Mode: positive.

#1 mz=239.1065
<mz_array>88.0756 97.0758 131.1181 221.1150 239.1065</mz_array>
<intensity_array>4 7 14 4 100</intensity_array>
<ion>"C4H10NO+" "C5H9N2+" "C6H15N2O+ (*N1CCN(CCO)CC1)" "" "C8H19N2O4S+ (precursor)"</ion>
Interpretation: C8H18N2O4S, seen as [M+H]+; assigned to 4-(2-Hydroxyethyl)-1-piperazineethanesulfonic acid, O=S(=O)(O)CCN1CCN(CCO)CC1. It comes off at 1.1 min.
Possible structures for C8H18N2O4S [M+H]+ (probability): 4-(2-Hydroxyethyl)-1-piperazineethanesulfonic acid, O=S(=O)(O)CCN1CCN(CCO)CC1, p=0.96; not listed, p=0.04

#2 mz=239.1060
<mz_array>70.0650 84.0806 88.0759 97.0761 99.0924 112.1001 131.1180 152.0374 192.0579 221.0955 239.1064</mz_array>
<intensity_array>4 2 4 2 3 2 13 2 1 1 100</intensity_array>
<ion>"C4H8N+" "C5H10N+" "C4H10NO+" "C5H9N2+" "C5H11N2+" "" "C6H15N2O+" "C4H10NO3S+ loss of C4H9NO" "" "C8H17N2O3S+ loss of H2O" "C8H19N2O4S+ (precursor)"</ion>
Interpretation: 4-(2-Hydroxyethyl)-1-piperazineethanesulfonic acid, C8H18N2O4S, [M+H]+, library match (level 2). SMILES O=S(=O)([O-])CCN1CC[NH+](CCO)CC1. It comes off at 1.2 min.

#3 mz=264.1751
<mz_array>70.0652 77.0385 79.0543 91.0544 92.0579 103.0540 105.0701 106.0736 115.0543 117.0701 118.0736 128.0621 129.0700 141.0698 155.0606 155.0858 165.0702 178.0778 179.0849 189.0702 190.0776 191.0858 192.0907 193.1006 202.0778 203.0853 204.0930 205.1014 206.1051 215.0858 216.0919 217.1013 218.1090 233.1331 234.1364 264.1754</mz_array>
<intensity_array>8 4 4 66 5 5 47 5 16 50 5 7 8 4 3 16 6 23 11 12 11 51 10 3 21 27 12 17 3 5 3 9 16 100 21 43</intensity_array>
<ion>"C4H8N+" "C6H5+" "C6H7+" "C7H7+" "" "C8H7+" "C8H9+" "" "C9H7+" "C9H9+" "" "" "C10H9+" "C11H9+" "" "C12H11+" "C13H9+ loss of C6H13N" "C14H10+•" "C14H11+ loss of C5H11N" "" "C15H10+•" "C15H11+ loss of C4H11N" "" "" "" "" "C16H12+•" "C16H13+ loss of C3H9N" "" "" "" "" "C17H14+•" "C18H17+ loss of CH5N" "" "C19H22N+ (precursor)"</ion>
Interpretation: The ion is C19H22N+. It comes off at 11.2 min.

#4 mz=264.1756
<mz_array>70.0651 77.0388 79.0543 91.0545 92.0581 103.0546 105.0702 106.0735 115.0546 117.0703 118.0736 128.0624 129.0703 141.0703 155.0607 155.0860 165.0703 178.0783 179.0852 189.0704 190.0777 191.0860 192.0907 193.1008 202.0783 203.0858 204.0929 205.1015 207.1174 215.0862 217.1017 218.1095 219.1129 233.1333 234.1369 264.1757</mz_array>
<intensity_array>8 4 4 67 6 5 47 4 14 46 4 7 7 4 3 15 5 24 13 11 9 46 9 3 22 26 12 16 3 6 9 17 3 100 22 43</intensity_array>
<ion>"C4H8N+" "C6H5+" "" "C7H7+" "" "C8H7+" "C8H9+" "" "C9H7+" "C9H9+" "" "" "C10H9+" "C11H9+" "" "C12H11+" "C13H9+ loss of C6H13N" "C14H10+•" "C14H11+ loss of C5H11N" "" "" "C15H11+ loss of C4H11N" "" "" "" "" "C16H12+•" "C16H13+ loss of C3H9N" "" "" "" "C17H14+•" "" "C18H17+ loss of CH5N" "" "C19H22N+ (precursor)"</ion>
Interpretation: The ion is C19H22N+. It comes off at 11.2 min.

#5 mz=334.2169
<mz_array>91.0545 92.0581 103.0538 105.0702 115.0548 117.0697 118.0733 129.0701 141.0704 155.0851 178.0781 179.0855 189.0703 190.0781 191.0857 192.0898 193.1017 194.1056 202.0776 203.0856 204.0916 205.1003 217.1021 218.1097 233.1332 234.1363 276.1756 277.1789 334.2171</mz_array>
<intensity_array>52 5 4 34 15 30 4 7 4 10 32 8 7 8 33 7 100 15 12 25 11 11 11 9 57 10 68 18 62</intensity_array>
<ion>"C7H7+" "" "" "C8H9+" "C9H7+" "C9H9+" "" "C10H9+" "C11H9+" "C12H11+" "C14H10+•" "C14H11+" "C15H9+" "" "C15H11+" "" "C15H13+" "" "C16H10+•" "C16H11+" "" "C16H13+" "C17H13+" "" "C18H17+" "" "C20H22N+ loss of C3H6O" "" "C23H28NO+ (precursor)"</ion>
Interpretation: Ion C23H28NO+, likely [M+H]+ of C23H27NO; structure open. It comes off at 11.7 min.
Possible structures for C23H27NO [M+H]+ (probability): CC(=O)CCN(C)CCC=C1c2ccccc2CCc2ccccc21 (in silico), p=0.10; not listed, p=0.90

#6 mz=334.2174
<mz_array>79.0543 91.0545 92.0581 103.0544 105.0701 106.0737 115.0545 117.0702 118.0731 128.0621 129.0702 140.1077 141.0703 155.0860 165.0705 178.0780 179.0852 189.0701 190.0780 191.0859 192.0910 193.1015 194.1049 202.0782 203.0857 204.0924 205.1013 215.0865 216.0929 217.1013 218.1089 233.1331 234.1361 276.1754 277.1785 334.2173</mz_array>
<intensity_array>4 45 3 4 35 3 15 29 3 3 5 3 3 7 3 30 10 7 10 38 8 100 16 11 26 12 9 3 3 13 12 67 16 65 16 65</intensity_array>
<ion>"C6H7+" "C7H7+" "" "C8H7+" "C8H9+" "" "C9H7+" "C9H9+" "" "" "C10H9+" "" "" "C12H11+" "" "C14H10+•" "C14H11+" "C15H9+" "" "C15H11+" "" "C15H13+" "" "C16H10+•" "C16H11+" "C16H12+•" "C16H13+" "" "" "C17H13+" "C17H14+•" "C18H17+" "" "C20H22N+ loss of C3H6O" "" "C23H28NO+ (precursor)"</ion>
Interpretation: Ion C23H28NO+, likely [M+H]+ of C23H27NO; structure open. It comes off at 11.7 min.
Possible structures for C23H27NO [M+H]+ (probability): CC(=O)CCN(C)CCC=C1c2ccccc2CCc2ccccc21 (in silico), p=0.10; not listed, p=0.90

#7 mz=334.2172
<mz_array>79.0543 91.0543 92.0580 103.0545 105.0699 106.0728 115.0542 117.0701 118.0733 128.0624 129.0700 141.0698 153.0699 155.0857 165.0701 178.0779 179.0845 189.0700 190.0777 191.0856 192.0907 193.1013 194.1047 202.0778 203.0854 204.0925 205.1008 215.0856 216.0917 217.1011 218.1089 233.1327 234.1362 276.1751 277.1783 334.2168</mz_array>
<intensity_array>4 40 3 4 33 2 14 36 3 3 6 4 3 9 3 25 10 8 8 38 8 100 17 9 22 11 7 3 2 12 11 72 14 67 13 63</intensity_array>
<ion>"" "C7H7+" "" "" "C8H9+" "" "C9H7+" "C9H9+" "" "" "C10H9+" "" "" "C12H11+" "" "C14H10+•" "" "C15H9+" "" "C15H11+" "" "C15H13+" "" "" "C16H11+" "C16H12+•" "C16H13+" "" "" "C17H13+" "C17H14+•" "C18H17+" "" "C20H22N+ loss of C3H6O" "" "C23H28NO+ (precursor)"</ion>
Interpretation: Ion C23H28NO+, likely [M+H]+ of C23H27NO; structure open. It comes off at 11.8 min.
Possible structures for C23H27NO [M+H]+ (probability): CC(=O)CCN(C)CCC=C1c2ccccc2CCc2ccccc21 (in silico), p=0.10; not listed, p=0.90

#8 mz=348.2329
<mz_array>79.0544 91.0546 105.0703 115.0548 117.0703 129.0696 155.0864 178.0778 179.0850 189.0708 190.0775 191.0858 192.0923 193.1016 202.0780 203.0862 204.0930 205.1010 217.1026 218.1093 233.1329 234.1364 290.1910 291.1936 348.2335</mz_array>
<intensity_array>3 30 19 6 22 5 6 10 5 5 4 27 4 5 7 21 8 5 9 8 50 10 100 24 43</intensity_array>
<ion>"" "C7H7+" "C8H9+" "C9H7+" "C9H9+" "C10H9+" "C12H11+" "C14H10+•" "C14H11+" "C15H9+" "" "C15H11+" "" "C15H13+" "" "C16H11+" "" "C16H13+" "C17H13+" "" "C18H17+" "" "C21H24N+ loss of C3H6O" "" "C24H30NO+ (precursor)"</ion>
Interpretation: Ion C24H30NO+, likely [M+H]+ of C24H29NO; structure open. Likely class: Dibenzocycloheptenes. It comes off at 12.0 min.

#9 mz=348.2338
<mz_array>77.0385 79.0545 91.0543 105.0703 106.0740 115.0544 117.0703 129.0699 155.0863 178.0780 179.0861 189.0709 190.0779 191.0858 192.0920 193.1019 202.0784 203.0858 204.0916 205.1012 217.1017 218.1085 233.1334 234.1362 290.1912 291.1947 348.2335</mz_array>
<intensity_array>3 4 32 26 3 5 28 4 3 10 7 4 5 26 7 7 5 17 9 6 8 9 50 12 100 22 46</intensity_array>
<ion>"" "" "C7H7+" "C8H9+" "" "C9H7+" "C9H9+" "" "" "C14H10+•" "C14H11+" "C15H9+" "" "C15H11+" "" "C15H13+" "" "C16H11+" "" "C16H13+" "C17H13+" "" "C18H17+" "" "C21H24N+ loss of C3H6O" "" "C24H30NO+ (precursor)"</ion>
Interpretation: Ion C24H30NO+, likely [M+H]+ of C24H29NO; structure open. It comes off at 12.1 min.

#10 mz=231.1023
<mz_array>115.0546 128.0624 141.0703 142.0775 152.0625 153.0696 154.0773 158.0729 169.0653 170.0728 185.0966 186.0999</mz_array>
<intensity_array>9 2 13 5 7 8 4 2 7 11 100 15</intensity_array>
<ion>"C9H7+" "" "C11H9+ loss of C3H6O3" "" "" "C12H9+ loss of C2H6O3" "" "" "C12H9O+ loss of C2H6O2" "C12H10O+•" "C13H13O+ loss of CH2O2" ""</ion>
Interpretation: Ion C14H15O3+, likely [M+H]+ of C14H14O3; structure open. It comes off at 12.3 min.

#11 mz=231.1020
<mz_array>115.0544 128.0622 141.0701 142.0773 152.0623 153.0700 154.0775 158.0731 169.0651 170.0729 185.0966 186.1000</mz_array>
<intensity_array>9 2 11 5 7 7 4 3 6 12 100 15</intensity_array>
<ion>"C9H7+" "" "C11H9+ loss of C3H6O3" "" "" "C12H9+ loss of C2H6O3" "" "" "C12H9O+ loss of C2H6O2" "C12H10O+•" "C13H13O+ loss of CH2O2" ""</ion>
Interpretation: Ion C14H15O3+, likely [M+H]+ of C14H14O3; structure open. Likely class: Naphthalenes. It comes off at 12.4 min.

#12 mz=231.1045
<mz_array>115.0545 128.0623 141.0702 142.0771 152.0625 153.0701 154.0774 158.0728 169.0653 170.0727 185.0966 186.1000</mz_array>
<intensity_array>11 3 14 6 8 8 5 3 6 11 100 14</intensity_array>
<ion>"C9H7+" "" "C11H9+ loss of C3H6O3" "" "" "C12H9+ loss of C2H6O3" "" "" "C12H9O+ loss of C2H6O2" "C12H10O+•" "C13H13O+ loss of CH2O2" ""</ion>
Interpretation: The ion is C14H15O3+. It comes off at 12.4 min.

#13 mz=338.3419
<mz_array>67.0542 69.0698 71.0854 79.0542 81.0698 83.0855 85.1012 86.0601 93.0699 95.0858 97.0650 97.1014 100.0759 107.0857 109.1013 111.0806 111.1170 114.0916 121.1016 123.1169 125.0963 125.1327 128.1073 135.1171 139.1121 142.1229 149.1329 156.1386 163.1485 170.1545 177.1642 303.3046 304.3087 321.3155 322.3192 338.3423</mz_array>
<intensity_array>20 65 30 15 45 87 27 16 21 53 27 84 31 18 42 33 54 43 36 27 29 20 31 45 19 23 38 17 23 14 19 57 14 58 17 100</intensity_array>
<ion>"C5H7+" "C5H9+" "C5H11+" "C6H7+" "C6H9+" "C6H11+" "C6H13+" "C4H8NO+" "C7H9+" "C7H11+" "C6H9O+" "C7H13+" "C5H10NO+" "C8H11+" "C8H13+" "C7H11O+" "C8H15+" "C6H12NO+" "C9H13+" "C9H15+" "C8H13O+" "C9H17+" "C7H14NO+" "C10H15+" "C9H15O+" "C8H16NO+" "C11H17+" "C9H18NO+" "C12H19+" "C10H20NO+" "C13H21+" "C22H39+ loss of H2O + NH3" "" "C22H41O+ loss of NH3" "" "C22H44NO+ (precursor)"</ion>
Interpretation: The ion is C22H44NO+. It comes off at 21.7 min.

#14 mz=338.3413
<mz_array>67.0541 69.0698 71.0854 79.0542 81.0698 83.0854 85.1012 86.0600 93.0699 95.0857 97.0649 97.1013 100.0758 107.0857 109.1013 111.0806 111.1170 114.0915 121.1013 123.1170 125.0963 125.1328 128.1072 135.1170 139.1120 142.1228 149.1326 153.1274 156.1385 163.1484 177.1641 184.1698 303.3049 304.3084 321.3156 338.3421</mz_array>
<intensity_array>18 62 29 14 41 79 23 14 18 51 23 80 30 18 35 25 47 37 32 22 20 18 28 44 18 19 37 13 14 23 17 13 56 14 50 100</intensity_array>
<ion>"C5H7+" "C5H9+" "C5H11+" "" "C6H9+" "C6H11+" "C6H13+" "C4H8NO+" "C7H9+" "C7H11+" "C6H9O+" "C7H13+" "C5H10NO+" "C8H11+" "C8H13+" "C7H11O+" "C8H15+" "C6H12NO+" "C9H13+" "C9H15+" "C8H13O+" "C9H17+" "C7H14NO+" "C10H15+" "C9H15O+" "C8H16NO+" "C11H17+" "C10H17O+" "C9H18NO+" "C12H19+" "C13H21+" "C11H22NO+" "C22H39+ loss of H2O + NH3" "" "C22H41O+ loss of NH3" "C22H44NO+ (precursor)"</ion>
Interpretation: FA 22:1 amide, C22H43NO, [M+H]+ (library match). It comes off at 21.7 min.

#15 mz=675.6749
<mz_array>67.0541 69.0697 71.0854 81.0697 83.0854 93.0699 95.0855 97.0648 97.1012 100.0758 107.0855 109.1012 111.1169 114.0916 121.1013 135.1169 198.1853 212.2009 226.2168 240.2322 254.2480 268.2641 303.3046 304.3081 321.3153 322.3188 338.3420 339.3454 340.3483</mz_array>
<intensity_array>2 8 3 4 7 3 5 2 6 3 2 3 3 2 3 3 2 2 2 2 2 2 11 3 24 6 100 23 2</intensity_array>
<ion>"" "C5H9+" "" "C6H9+" "C6H11+" "" "C7H11+" "" "C7H13+" "" "" "" "" "" "" "" "" "" "" "" "" "" "C22H39+" "" "C22H41O+" "" "C22H44NO+" "" ""</ion>
Interpretation: The ion is C44H87N2O2+. It comes off at 21.7 min.

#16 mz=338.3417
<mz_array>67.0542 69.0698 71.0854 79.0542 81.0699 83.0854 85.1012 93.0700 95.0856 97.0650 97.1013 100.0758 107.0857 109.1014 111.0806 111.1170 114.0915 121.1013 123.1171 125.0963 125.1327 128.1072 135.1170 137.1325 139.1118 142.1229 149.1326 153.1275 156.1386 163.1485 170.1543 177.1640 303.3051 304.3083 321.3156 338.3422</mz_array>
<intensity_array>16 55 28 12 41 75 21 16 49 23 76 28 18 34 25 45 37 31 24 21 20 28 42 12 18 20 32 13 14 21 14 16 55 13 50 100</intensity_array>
<ion>"C5H7+" "C5H9+" "C5H11+" "" "C6H9+" "C6H11+" "C6H13+" "C7H9+" "C7H11+" "C6H9O+" "C7H13+" "C5H10NO+" "C8H11+" "C8H13+" "C7H11O+" "C8H15+" "C6H12NO+" "C9H13+" "C9H15+" "C8H13O+" "C9H17+" "C7H14NO+" "C10H15+" "C10H17+" "C9H15O+" "C8H16NO+" "C11H17+" "C10H17O+" "C9H18NO+" "C12H19+" "C10H20NO+" "C13H21+" "C22H39+ loss of H2O + NH3" "" "C22H41O+ loss of NH3" "C22H44NO+ (precursor)"</ion>
Interpretation: Lipid FA 22:1 amide (C22H43NO, [M+H]+), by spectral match. It comes off at 21.7 min.

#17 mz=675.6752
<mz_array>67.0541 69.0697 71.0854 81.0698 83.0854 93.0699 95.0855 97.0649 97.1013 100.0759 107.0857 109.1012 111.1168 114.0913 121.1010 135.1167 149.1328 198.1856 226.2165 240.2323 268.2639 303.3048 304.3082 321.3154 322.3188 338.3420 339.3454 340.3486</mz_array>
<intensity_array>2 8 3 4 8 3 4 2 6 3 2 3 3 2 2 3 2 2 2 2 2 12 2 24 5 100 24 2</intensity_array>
<ion>"" "C5H9+" "" "C6H9+" "C6H11+" "" "C7H11+" "" "C7H13+" "" "" "" "" "" "" "" "" "" "" "" "" "C22H39+" "" "C22H41O+" "" "C22H44NO+" "" ""</ion>
Interpretation: The ion is C44H87N2O2+. It comes off at 21.8 min.

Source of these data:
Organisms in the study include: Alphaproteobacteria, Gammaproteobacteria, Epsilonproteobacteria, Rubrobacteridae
MS platform: maXis
Extract: acetone extract of biomass
Method: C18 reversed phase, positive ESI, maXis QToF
Material: bacterial cells
Dataset: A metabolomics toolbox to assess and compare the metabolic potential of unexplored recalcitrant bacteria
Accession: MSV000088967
